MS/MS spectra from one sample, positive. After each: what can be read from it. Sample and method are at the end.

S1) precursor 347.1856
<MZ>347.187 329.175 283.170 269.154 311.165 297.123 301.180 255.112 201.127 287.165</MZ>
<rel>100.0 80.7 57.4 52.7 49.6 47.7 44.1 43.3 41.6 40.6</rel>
<ann>"C20H27O5+ (precursor)" "C20H25O4+ (loss of H2O)" "C19H23O2+ (loss of CH2O2 + H2O)" "C18H21O2+ (loss of C2H6O3)" "C20H23O3+ (loss of 2 H2O)" "" "C19H25O3+ (loss of CH2O2)" "" "C14H17O+" "C18H23O3+ (loss of C2H4O2)"</ann>
Assignment: Composition C20H27O5+; not identified further. RT = 405 s

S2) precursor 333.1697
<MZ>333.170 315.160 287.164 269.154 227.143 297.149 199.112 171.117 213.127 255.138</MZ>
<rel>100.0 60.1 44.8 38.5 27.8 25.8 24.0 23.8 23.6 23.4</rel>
<ann>"C19H25O5+ (precursor)" "C19H23O4+ (loss of H2O)" "C18H23O3+ (loss of CH2O2)" "C18H21O2+ (loss of CH2O2 + H2O)" "C16H19O+" "C19H21O3+ (loss of 2 H2O)" "C14H15O+" "C13H15+" "C15H17O+" "C17H19O2+ (loss of C2H6O3)"</ann>
Assignment: Composition C19H25O5+; not identified further. RT = 397 s

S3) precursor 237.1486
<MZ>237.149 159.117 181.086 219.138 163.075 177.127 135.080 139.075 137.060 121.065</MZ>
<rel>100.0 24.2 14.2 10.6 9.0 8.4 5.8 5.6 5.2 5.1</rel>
<ann>"C14H21O3+ (precursor)" "C12H15+ (loss of C2H6O3)" "C10H13O3+ (loss of C4H8)" "C14H19O2+ (loss of H2O)" "C10H11O2+ (loss of C4H10O)" "C12H17O+ (loss of C2H4O2)" "C9H11O+" "C8H11O2+ (loss of C6H10O)" "C8H9O2+" "C8H9O+"</ann>
Assignment: Ion C14H21O3+, likely [M+H]+ of C14H20O3; structure open. RT = 399 s

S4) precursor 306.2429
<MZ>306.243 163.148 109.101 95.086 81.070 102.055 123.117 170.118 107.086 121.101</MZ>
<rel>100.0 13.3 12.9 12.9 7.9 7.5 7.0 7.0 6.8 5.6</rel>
<ann>"C19H32NO2+ (precursor)" "C12H19+" "C8H13+" "C7H11+" "C6H9+" "C4H8NO2+" "C9H15+" "C9H16NO2+" "C8H11+" "C9H13+"</ann>
Assignment: Composition C19H32NO2+; not identified further. RT = 401 s

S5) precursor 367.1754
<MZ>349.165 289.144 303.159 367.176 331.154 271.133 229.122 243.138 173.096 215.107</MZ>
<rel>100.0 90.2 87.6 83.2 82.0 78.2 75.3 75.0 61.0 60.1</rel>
<ann>"C19H25O6+ (loss of H2O)" "C17H21O4+ (loss of C2H6O3)" "C18H23O4+ (loss of CH2O2 + H2O)" "C19H27O7+ (precursor)" "C19H23O5+ (loss of 2 H2O)" "C17H19O3+ (loss of C2H8O4)" "C15H17O2+" "C16H19O2+" "C12H13O+" "C14H15O2+"</ann>
Assignment: Ion C19H27O7+, likely [M+H]+ of C19H26O7; structure open. RT = 399 s

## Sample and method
Source given for the study: environmental samples
Mass spectrometer: Q Exactive
Sample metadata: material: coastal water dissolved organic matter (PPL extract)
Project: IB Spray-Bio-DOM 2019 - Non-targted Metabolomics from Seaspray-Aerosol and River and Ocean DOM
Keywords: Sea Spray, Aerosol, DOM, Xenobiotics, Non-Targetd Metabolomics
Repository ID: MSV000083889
